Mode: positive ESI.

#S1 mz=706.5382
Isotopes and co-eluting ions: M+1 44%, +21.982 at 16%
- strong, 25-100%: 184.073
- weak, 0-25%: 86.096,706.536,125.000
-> C38H77NO8P+; most likely C38H76NO8P as [M+H]+. No structure assigned. Class: Glycerophospholipids. Confidence 0.96. Elutes at 284 s. CE 30.
Peak assignments: 86.096 = C5H12N+; 125.000 = C2H6O4P+; 184.073 = C5H15NO4P+; 706.536 = C38H77NO8P+ precursor

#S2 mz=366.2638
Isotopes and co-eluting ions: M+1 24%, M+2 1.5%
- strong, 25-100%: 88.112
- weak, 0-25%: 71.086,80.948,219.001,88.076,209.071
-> Ion formula probably C21H36NO4+. Confidence 0.74. Elutes at 284 s. CE 30.
Peak assignments: 71.086 = C5H11+; 88.112 = C5H14N+

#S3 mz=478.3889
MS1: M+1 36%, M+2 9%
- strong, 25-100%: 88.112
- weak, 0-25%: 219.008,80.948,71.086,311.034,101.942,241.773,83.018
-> Composition C29H52NO4+; not identified further. Confidence 0.96. Elutes at 288 s. CE 30.
Peak assignments: 88.112 = C5H14N+

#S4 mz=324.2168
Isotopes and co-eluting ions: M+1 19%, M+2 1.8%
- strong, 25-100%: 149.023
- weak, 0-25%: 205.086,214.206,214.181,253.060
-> Composition C18H30NO4+; not identified further. Class: Benzene and substituted derivatives. Confidence 0.92. Elutes at 290 s. CE 30.
Peak assignments: 149.023 = C8H5O3+

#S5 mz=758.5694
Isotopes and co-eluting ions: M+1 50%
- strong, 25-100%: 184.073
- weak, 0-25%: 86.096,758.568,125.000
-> [M+H]+ of PC 34:2, C42H80NO8P. Confidence 0.99. Elutes at 296 s. CE 30.
Peak assignments: 86.096 = C5H12N+; 184.073 = C5H15NO4P+; 758.568 = C42H81NO8P+ precursor

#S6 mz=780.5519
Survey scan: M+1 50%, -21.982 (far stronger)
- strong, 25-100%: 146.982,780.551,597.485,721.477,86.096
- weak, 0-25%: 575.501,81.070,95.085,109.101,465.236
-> C42H80NNaO8P+; most likely C42H80NO8P as [M+Na]+. No structure assigned. Class: Glycerophospholipids. Confidence 0.98. Elutes at 297 s. CE 30.
Peak assignments: 81.070 = C6H9+; 86.096 = C5H12N+; 95.085 = C7H11+; 146.982 = C2H5NaO4P+; 575.501 = C35H68NaO4+; 721.477 = C39H71NaO8P+ (C3H9N lost); 780.551 = C42H80NNaO8P+ precursor

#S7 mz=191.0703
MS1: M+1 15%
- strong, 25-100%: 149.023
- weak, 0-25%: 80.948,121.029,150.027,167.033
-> Composition C11H11O3+; not identified further. Confidence 0.99. Elutes at 311 s. CE 30.
Peak assignments: 149.023 = C8H5O3+ (C3H6 lost)
Candidates for C11H12O4 [M+H-H2O]+, with the chance of each: 2-propoxycarbonylbenzoic acid, CCCOC(=O)c1ccccc1C(=O)O, p=40%; other, p=60%

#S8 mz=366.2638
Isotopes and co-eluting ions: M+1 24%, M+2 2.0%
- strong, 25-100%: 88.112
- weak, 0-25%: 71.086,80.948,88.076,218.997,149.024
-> Ion formula probably C21H36NO4+. Confidence 0.74. Elutes at 315 s. CE 30.
Peak assignments: 71.086 = C5H11+; 88.112 = C5H14N+

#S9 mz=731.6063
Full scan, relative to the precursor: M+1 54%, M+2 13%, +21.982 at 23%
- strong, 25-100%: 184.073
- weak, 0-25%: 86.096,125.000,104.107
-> Composition C41H84N2O6P+; not identified further. Confidence 1.00. Elutes at 316 s. CE 30.
Peak assignments: 86.096 = C5H12N+; 125.000 = C2H6O4P+; 184.073 = C5H15NO4P+

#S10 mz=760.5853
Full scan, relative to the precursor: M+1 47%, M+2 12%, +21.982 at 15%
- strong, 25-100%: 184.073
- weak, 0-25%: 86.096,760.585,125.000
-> C42H83NO8P+; most likely C42H82NO8P as [M+H]+. No structure assigned. Class: Glycerophospholipids. Confidence 0.94. Elutes at 323 s. CE 30.
Peak assignments: 86.096 = C5H12N+; 184.073 = C5H15NO4P+; 760.585 = C42H83NO8P+ precursor

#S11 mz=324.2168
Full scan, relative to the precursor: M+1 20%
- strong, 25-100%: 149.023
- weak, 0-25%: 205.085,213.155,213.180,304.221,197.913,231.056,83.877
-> Composition C18H30NO4+; not identified further. Class: Benzene and substituted derivatives. Confidence 0.96. Elutes at 325 s. CE 30.
Peak assignments: 149.023 = C8H5O3+

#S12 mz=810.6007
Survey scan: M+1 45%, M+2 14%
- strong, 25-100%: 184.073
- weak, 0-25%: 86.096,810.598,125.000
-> C46H85NO8P+; most likely C46H84NO8P as [M+H]+. No structure assigned. Class: Glycerophospholipids. Confidence 0.93. Elutes at 327 s. CE 30.
Peak assignments: 86.096 = C5H12N+; 125.000 = C2H6O4P+; 184.073 = C5H15NO4P+; 810.598 = C46H85NO8P+ precursor

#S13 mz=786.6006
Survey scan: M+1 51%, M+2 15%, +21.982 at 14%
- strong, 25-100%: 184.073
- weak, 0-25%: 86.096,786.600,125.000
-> Composition C44H85NO8P+; not identified further. Class: Glycerophospholipids. Confidence 1.00. Elutes at 328 s. CE 30.
Peak assignments: 86.096 = C5H12N+; 125.000 = C2H6O4P+; 184.073 = C5H15NO4P+; 786.600 = C44H85NO8P+ precursor

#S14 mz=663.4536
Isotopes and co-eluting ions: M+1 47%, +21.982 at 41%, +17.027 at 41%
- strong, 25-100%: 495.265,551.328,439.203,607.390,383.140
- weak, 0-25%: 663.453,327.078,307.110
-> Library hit: Tris(2,4-di-tert-butylphenyl)phosphate; C42H63O4P; [M+H]+; CC(C)(C)c1ccc(OP(=O)(Oc2ccc(C(C)(C)C)cc2C(C)(C)C)Oc2ccc(C(C)(C)C)cc2C(C)(C)C)c(C(C)(C)C)c1. Class: Organic phosphoric acids and derivatives. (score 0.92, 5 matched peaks). Elutes at 351 s. CE 30.
Peak assignments: 383.140 = C22H24O4P+; 439.203 = C26H32O4P+; 495.265 = C30H40O4P+; 551.328 = C34H48O4P+; 607.390 = C38H56O4P+ (C4H8 lost); 663.453 = C42H64O4P+ precursor

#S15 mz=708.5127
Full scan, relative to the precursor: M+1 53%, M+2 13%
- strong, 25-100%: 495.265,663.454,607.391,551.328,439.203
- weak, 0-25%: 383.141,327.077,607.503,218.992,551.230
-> No confident match or formula. Elutes at 352 s. CE 30.

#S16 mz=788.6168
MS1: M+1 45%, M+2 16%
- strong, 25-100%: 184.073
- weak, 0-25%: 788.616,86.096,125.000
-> [M+H]+ of PC 36:1, C44H86NO8P. Confidence 0.95. Elutes at 362 s. CE 30.
Peak assignments: 86.096 = C5H12N+; 184.073 = C5H15NO4P+; 788.616 = C44H87NO8P+ precursor

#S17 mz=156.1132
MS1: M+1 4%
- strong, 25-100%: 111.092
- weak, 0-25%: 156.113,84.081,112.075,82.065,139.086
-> C7H14N3O+; most likely C7H13N3O as [M+H]+. No structure assigned. Class: Carboxylic acids and derivatives. Confidence 0.71. Elutes at 388 s. CE 30.
Peak assignments: 84.081 = C5H10N+ (C2H4N2O lost); 111.092 = C6H11N2+ (CH3NO lost); 112.075 = C6H10NO+ (CH4N2 lost); 156.113 = C7H14N3O+ precursor

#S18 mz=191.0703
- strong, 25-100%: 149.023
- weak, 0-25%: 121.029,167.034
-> Composition C11H11O3+; not identified further. Confidence 0.99. Elutes at 454 s. CE 30.
Peak assignments: 149.023 = C8H5O3+ (C3H6 lost)
Candidates for C11H12O4 [M+H-H2O]+, with the chance of each: 2-propoxycarbonylbenzoic acid, CCCOC(=O)c1ccccc1C(=O)O, p=40%; other, p=60%

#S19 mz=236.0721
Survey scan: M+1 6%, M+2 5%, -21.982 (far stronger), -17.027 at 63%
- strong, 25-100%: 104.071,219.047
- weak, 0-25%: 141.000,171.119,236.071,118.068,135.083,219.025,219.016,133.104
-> Unknown. Elutes at 463 s. CE 30.

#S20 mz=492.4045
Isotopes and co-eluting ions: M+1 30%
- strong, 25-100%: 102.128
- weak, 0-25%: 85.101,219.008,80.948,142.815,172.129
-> Ion formula probably C30H54NO4+. Confidence 0.69. Elutes at 472 s. CE 30.
Peak assignments: 85.101 = C6H13+; 102.128 = C6H16N+

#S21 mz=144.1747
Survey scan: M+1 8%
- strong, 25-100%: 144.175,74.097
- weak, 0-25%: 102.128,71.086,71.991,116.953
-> C9H22N+; most likely C9H21N as [M+H]+. No structure assigned. Class: Organonitrogen compounds. Confidence 0.97. Elutes at 478 s. CE 30.
Peak assignments: 71.086 = C5H11+ (C4H11N lost); 74.097 = C4H12N+ (C5H10 lost); 102.128 = C6H16N+ (C3H6 lost); 144.175 = C9H22N+ precursor

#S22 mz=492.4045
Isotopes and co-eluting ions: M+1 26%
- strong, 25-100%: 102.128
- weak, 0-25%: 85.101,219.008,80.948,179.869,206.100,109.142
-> Ion formula probably C30H54NO4+. Confidence 0.69. Elutes at 584 s. CE 30.
Peak assignments: 85.101 = C6H13+; 102.128 = C6H16N+

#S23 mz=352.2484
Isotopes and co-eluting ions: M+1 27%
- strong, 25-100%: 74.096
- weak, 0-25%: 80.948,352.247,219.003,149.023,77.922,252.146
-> Composition C20H34NO4+; not identified further. Confidence 0.91. Elutes at 605 s. CE 30.
Peak assignments: 74.096 = C4H12N+; 352.247 = C20H34NO4+ precursor

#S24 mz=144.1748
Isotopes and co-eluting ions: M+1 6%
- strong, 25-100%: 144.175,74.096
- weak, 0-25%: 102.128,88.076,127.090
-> C9H22N+; most likely C9H21N as [M+H]+. No structure assigned. Class: Organonitrogen compounds. Confidence 0.94. Elutes at 615 s. CE 30.
Peak assignments: 74.096 = C4H12N+ (C5H10 lost); 102.128 = C6H16N+ (C3H6 lost); 144.175 = C9H22N+ precursor

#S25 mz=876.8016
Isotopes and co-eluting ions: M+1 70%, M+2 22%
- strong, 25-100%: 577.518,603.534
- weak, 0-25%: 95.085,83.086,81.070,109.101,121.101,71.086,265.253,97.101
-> triacylglycerol; TG 52:2; C55H102O6; [M+NH4]+. Elutes at 643 s. CE 30.
Peak assignments: 71.086 = C5H11+; 81.070 = C6H9+; 83.086 = C6H11+; 95.085 = C7H11+; 97.101 = C7H13+; 109.101 = C8H13+; 121.101 = C9H13+; 265.253 = C18H33O+; 577.518 = C37H69O4+; 603.534 = C39H71O4+

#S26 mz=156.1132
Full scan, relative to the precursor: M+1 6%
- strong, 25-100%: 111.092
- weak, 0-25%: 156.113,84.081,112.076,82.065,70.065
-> C7H14N3O+; most likely C7H13N3O as [M+H]+. No structure assigned. Class: Carboxylic acids and derivatives. Confidence 0.71. Elutes at 667 s. CE 30.
Peak assignments: 84.081 = C5H10N+ (C2H4N2O lost); 111.092 = C6H11N2+ (CH3NO lost); 112.076 = C6H10NO+ (CH4N2 lost); 156.113 = C7H14N3O+ precursor

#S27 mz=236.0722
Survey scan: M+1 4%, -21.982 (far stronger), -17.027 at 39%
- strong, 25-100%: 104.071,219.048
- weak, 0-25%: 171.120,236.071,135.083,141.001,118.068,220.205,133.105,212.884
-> Not annotated. Elutes at 688 s. CE 30.

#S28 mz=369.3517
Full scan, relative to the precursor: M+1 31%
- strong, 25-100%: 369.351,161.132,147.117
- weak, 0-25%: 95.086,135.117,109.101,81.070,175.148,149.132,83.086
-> Composition C27H45+; not identified further. Class: Steroids and steroid derivatives. Confidence 1.00. Elutes at 695 s. CE 30.
Peak assignments: 81.070 = C6H9+; 83.086 = C6H11+; 95.086 = C7H11+; 109.101 = C8H13+; 135.117 = C10H15+; 147.117 = C11H15+; 149.132 = C11H17+; 161.132 = C12H17+; 175.148 = C13H19+; 369.351 = C27H45+ precursor

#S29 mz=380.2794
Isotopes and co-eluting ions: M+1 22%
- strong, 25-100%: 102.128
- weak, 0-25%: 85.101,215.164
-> Composition C22H38NO4+; not identified further. Confidence 0.93. Elutes at 740 s. CE 30.
Peak assignments: 85.101 = C6H13+; 102.128 = C6H16N+

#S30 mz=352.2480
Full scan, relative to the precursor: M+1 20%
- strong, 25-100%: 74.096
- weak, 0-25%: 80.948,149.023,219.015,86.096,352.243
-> Composition C20H34NO4+; not identified further. Confidence 0.95. Elutes at 751 s. CE 30.
Peak assignments: 74.096 = C4H12N+

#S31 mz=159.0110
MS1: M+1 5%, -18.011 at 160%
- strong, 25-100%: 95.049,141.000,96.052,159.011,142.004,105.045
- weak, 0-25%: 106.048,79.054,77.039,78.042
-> C6H6O3S, seen as [M+H]+; assigned to Benzenesulfonic acid, O=S(=O)(O)c1ccccc1. Class: Benzene and substituted derivatives. Confidence 0.96. Elutes at 752 s. CE 30.
Peak assignments: 77.039 = C6H5+ phenyl; 79.054 = C6H7+ (SO3 lost); 95.049 = C6H7O+ (O2S lost); 141.000 = C6H5O2S+ (H2O lost); 159.011 = C6H7O3S+ precursor
Candidates for C6H6O3S [M+H]+, with the chance of each: Benzenesulfonic acid, O=S(=O)(O)c1ccccc1, p=96%; other, p=4%

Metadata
Species: Homo sapiens
Acquired on: Thermo Q Exactive HF hybrid Orbitrap
Study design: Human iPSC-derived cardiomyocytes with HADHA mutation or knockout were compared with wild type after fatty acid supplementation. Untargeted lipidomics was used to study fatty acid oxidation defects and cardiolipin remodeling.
Mass range: lowmz
Material: iPSC-derived cardiomyocytes
Treatment: fatty acid supplementation
Genotype: HADHA mutant
Method: reversed phase C18, positive mode
Time: 6 days
Project: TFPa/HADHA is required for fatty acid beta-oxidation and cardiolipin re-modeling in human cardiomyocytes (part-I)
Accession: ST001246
